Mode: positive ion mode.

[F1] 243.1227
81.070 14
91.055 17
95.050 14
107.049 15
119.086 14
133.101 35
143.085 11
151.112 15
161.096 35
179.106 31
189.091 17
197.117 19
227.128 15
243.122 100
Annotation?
Precursor ion composition C12H19O5+; no structure assigned. RT = 2.6 min.
Assigned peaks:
m/z 81.070 C6H9+ loss of C6H10O5
m/z 91.055 C7H7+ loss of C5H12O5
m/z 95.050 C6H7O+ loss of C6H12O4
m/z 107.049 C7H7O+ loss of C5H12O4
m/z 119.086 C9H11+ loss of C3H8O5
m/z 143.085 C11H11+ loss of CH8O5
m/z 151.112 C10H15O+ loss of C2H4O4
m/z 161.096 C11H13O+ loss of CH6O4
m/z 179.106 C11H15O2+ loss of CH2O2 + H2O
m/z 189.091 C12H13O2+ loss of 3 H2O
m/z 197.117 C11H17O3+ loss of CH2O2
m/z 243.122 precursor

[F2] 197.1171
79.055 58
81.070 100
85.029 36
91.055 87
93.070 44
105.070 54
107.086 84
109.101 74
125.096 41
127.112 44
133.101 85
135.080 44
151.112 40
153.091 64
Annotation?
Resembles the [M+H-H2O]+ spectrum of Brassylic acid (O=C(O)CCCCCCCCCCCC(=O)O, m/z 227.1642); the precursor differs by -C2H6. 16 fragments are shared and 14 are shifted. Ion formula C11H17O3+. The formula is firmer than the structure. May be an in-source fragment of F1. RT = 2.6 min.
Assigned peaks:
m/z 79.055 C6H7+ loss of C5H10O3
m/z 81.070 C6H9+ loss of C5H8O3
m/z 85.029 C4H5O2+ loss of C7H12O
m/z 91.055 C7H7+ loss of C4H10O3
m/z 93.070 C7H9+ loss of C4H8O3
m/z 105.070 C8H9+ loss of C3H8O3
m/z 107.086 C8H11+ loss of C3H6O3
m/z 109.101 C8H13+ loss of C3H4O3
m/z 151.112 C10H15O+ loss of CH2O2

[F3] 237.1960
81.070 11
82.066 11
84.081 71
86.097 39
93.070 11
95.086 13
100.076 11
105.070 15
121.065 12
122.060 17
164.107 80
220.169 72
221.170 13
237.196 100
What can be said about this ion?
C14H25N2O+; most likely C14H24N2O as [M+H]+. No structure assigned. RT = 2.6 min.
Assigned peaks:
m/z 81.070 C6H9+ loss of C8H16N2O
m/z 82.066 C5H8N+ loss of C9H17NO
m/z 84.081 C5H10N+ loss of C9H15NO
m/z 86.097 C5H12N+ loss of C9H13NO
m/z 93.070 C7H9+ loss of C7H16N2O
m/z 95.086 C7H11+ loss of C7H14N2O
m/z 100.076 C5H10NO+ loss of C9H15N
m/z 105.070 C8H9+ loss of C6H16N2O
m/z 121.065 C8H9O+ loss of C6H16N2
m/z 122.060 C7H8NO+ loss of C7H17N
m/z 164.107 C10H14NO+ loss of C4H11N
m/z 220.169 C14H22NO+ loss of NH3
m/z 237.196 precursor

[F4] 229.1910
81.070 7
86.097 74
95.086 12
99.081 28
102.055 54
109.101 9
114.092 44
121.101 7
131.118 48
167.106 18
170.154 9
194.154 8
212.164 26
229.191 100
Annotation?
Ion formula probably C12H25N2O2+. RT = 2.6 min.
Candidates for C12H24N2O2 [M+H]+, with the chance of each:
2-(hexanoylamino)-4-methylpentanamide, CCCCCC(=O)NC(CC(C)C)C(N)=O, p=0.38
2-(4-methylpentanoylamino)hexanamide, CCCCC(NC(=O)CCC(C)C)C(N)=O, p=0.05
something else, p=0.57
Assigned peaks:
m/z 81.070 C6H9+ loss of C6H16N2O2
m/z 86.097 C5H12N+ loss of C7H13NO2
m/z 95.086 C7H11+ loss of C5H14N2O2
m/z 99.081 C6H11O+ loss of C6H14N2O
m/z 102.055 C4H8NO2+ loss of C8H17N
m/z 109.101 C8H13+ loss of C4H12N2O2
m/z 114.092 C6H12NO+ loss of C6H13NO
m/z 131.118 C6H15N2O+ loss of C6H10O
m/z 170.154 C10H20NO+ loss of C2H5NO
m/z 194.154 C12H20NO+ loss of H2O + NH3
m/z 212.164 C12H22NO2+ loss of NH3
m/z 229.191 precursor

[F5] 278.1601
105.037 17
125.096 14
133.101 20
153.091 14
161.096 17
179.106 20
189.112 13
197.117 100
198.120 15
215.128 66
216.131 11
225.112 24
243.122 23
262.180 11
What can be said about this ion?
C12H24NO6+; most likely C12H20O6 as [M+NH4]+. No structure assigned. RT = 2.6 min.
Candidates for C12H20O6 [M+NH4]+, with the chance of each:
O=C(O)CCCCCCCC(=O)CC(O)C(=O)O (in silico), p=0.14
8-[(2S,4S)-2,4-dihydroxy-3-oxooxolan-2-yl]octanoic acid, O=C(O)CCCCCCCC1(O)OCC(O)C1=O, p=0.09
something else, p=0.77
Assigned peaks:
m/z 153.091 C9H13O2+ loss of C3H11NO4
m/z 161.096 C11H13O+ loss of CH11NO5
m/z 179.106 C11H15O2+ loss of CH9NO4
m/z 189.112 C9H17O4+ loss of C3H7NO2
m/z 197.117 C11H17O3+ loss of CH7NO3
m/z 215.128 C11H19O4+ loss of CH5NO2
m/z 225.112 C12H17O4+ loss of 2 H2O + NH3
m/z 243.122 C12H19O5+ loss of H2O + NH3

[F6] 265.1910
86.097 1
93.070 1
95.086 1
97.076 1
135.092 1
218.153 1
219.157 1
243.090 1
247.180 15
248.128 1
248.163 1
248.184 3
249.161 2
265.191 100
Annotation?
Composition C15H25N2O2+; not identified further. RT = 2.6 min.
Assigned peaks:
m/z 86.097 C5H12N+ loss of C10H13NO2
m/z 93.070 C7H9+ loss of C8H16N2O2
m/z 95.086 C7H11+ loss of C8H14N2O2
m/z 97.076 C5H9N2+ loss of C10H16O2
m/z 135.092 C8H11N2+ loss of C7H14O2
m/z 247.180 C15H23N2O+ loss of H2O
m/z 249.161 C14H21N2O2+ loss of CH4
m/z 265.191 precursor

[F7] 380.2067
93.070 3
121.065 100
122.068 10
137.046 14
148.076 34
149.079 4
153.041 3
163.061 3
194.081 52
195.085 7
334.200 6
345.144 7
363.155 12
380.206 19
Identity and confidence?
C20H30NO6+; most likely C20H29NO6 as [M+H]+. No structure assigned. Likely class: Carboxylic acids and derivatives. RT = 2.6 min.
Assigned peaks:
m/z 121.065 C8H9O+
m/z 148.076 C9H10NO+
m/z 194.081 C10H12NO3+ loss of C10H18O3
m/z 380.206 precursor

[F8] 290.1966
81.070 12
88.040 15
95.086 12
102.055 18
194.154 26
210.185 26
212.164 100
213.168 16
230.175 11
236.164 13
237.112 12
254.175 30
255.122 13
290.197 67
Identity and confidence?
C14H28NO5+; most likely C14H27NO5 as [M+H]+. No structure assigned. RT = 2.6 min.
Assigned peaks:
m/z 81.070 C6H9+
m/z 88.040 C3H6NO2+
m/z 95.086 C7H11+ loss of C7H17NO5
m/z 102.055 C4H8NO2+ loss of C10H20O3
m/z 194.154 C12H20NO+ loss of C2H8O4
m/z 210.185 C13H24NO+ loss of CH4O4
m/z 212.164 C12H22NO2+ loss of C2H6O3
m/z 230.175 C12H24NO3+ loss of C2H4O2
m/z 236.164 C14H22NO2+ loss of 3 H2O
m/z 254.175 C14H24NO3+ loss of 2 H2O
m/z 290.197 precursor

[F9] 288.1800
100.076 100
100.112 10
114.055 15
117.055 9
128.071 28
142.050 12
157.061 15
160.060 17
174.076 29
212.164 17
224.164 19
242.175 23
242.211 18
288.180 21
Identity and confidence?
C14H26NO5+; most likely C14H25NO5 as [M+H]+. No structure assigned. RT = 2.6 min.
Assigned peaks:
m/z 100.076 C5H10NO+ loss of C9H16O4
m/z 100.112 C6H14N+ loss of C8H12O5
m/z 114.055 C5H8NO2+ loss of C9H18O3
m/z 117.055 C5H9O3+ loss of C9H17NO2
m/z 128.071 C6H10NO2+ loss of C8H16O3
m/z 142.050 C6H8NO3+ loss of C8H18O2
m/z 160.060 C6H10NO4+ loss of C8H16O
m/z 174.076 C7H12NO4+ loss of C7H14O
m/z 212.164 C12H22NO2+ loss of C2H4O3
m/z 224.164 C13H22NO2+ loss of CH2O2 + H2O
m/z 242.175 C13H24NO3+ loss of CH2O2
m/z 288.180 precursor

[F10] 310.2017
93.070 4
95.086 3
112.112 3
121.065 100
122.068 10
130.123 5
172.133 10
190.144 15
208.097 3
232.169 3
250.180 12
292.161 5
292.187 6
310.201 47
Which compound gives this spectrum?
Composition C17H28NO4+; not identified further. RT = 2.6 min.
Assigned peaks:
m/z 121.065 C8H9O+ loss of C9H19NO3
m/z 130.123 C7H16NO+ loss of C10H12O3
m/z 172.133 C9H18NO2+ loss of C8H10O2
m/z 190.144 C9H20NO3+ loss of C8H8O
m/z 250.180 C15H24NO2+ loss of C2H4O2
m/z 310.201 precursor

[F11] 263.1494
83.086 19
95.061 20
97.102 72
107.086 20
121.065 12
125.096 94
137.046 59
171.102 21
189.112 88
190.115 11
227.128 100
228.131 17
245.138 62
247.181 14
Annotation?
C12H22O6, [M+H]+: MG 9:1;O2 or an isomer (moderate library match). Only the carbons, unsaturation and extra oxygens of the chain are known. Compound class: monoacylglycerol. RT = 2.6 min.
Assigned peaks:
m/z 83.086 C6H11+ loss of C6H12O6
m/z 97.102 C7H13+ loss of C5H10O6
m/z 107.086 C8H11+ loss of C4H12O6
m/z 171.102 C9H15O3+ loss of C3H8O3
m/z 189.112 C9H17O4+ loss of C3H6O2
m/z 227.128 C12H19O4+ loss of 2 H2O
m/z 245.138 C12H21O5+ loss of H2O

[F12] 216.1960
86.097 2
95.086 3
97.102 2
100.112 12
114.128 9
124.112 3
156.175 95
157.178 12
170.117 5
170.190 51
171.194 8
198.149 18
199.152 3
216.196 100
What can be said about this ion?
C12H26NO2+; most likely C12H25NO2 as [M+H]+. No structure assigned. RT = 2.6 min.
Assigned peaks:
m/z 100.112 C6H14N+ loss of C6H12O2
m/z 114.128 C7H16N+ loss of C5H10O2
m/z 156.175 C10H22N+ loss of C2H4O2
m/z 170.190 C11H24N+ loss of CH2O2
m/z 216.196 precursor

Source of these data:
Study organism: Homo sapiens
Instrument: Q Exactive
Preparation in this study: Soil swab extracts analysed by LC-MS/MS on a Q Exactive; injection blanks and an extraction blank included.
Material: soil beneath corpse left hip
Health: post rupture
Setting: pine forest
Time: 14 days since placement
Treatment: corpse decomposition
Study: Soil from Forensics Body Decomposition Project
Tags: Corpse, Swab, Decomposition
Accession: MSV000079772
